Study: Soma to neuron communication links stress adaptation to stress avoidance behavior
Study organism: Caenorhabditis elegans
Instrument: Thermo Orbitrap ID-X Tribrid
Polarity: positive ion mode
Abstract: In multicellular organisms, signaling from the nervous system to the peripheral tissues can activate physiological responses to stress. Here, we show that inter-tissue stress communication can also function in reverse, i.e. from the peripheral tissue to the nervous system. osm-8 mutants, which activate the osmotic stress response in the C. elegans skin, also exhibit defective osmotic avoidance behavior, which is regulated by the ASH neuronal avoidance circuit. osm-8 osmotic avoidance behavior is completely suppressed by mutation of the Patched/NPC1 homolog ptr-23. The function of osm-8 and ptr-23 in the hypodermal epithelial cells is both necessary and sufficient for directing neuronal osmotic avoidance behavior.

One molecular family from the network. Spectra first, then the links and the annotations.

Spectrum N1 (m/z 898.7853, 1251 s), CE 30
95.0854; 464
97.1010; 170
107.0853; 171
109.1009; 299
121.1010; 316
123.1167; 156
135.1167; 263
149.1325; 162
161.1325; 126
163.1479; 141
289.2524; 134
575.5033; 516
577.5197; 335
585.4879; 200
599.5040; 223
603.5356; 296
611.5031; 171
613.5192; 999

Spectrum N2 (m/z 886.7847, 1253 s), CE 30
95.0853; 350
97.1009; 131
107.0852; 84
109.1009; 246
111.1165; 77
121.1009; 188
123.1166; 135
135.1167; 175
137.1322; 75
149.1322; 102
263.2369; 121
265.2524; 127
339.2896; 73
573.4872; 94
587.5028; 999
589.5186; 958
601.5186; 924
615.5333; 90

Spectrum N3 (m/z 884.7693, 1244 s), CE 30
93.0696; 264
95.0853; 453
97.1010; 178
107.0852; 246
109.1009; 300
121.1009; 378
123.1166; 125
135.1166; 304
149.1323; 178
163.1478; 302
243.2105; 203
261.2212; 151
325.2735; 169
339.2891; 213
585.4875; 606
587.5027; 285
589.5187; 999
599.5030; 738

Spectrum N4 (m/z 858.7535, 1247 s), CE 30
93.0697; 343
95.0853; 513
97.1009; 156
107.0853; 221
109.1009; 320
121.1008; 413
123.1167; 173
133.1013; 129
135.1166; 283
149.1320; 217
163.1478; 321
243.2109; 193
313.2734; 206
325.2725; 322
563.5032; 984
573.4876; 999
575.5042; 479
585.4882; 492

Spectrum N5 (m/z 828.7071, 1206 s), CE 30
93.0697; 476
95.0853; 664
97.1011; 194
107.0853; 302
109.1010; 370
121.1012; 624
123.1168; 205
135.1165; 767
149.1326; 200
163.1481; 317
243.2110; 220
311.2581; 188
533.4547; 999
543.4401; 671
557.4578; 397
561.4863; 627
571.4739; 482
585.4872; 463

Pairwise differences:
N2 - N3: 2.0154 (+H2)
N3 - N4: 26.0158 (+C2H2)
N3 - N5: 56.0622 (+C4H8)
N1 - N3: 14.0160 (+CH2)

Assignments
N3: [M+NH4]+ of TG 53:5, C56H98O6 (rule-based lipid annotation).
N2: [M+NH4]+ of TG 53:4, C56H100O6 (rule-based lipid annotation). Only the total of carbons and double bonds is known.
N4: Lipid: TG 51:4 (C54H96O6, [M+NH4]+). Sum composition; the individual chains are not resolved.
N5: [M+NH4]+ of TG 49:5, C52H90O6 (rule-based lipid annotation).
N1: Level 3: TG 54:5 | C57H100O6 | [M+NH4]+.
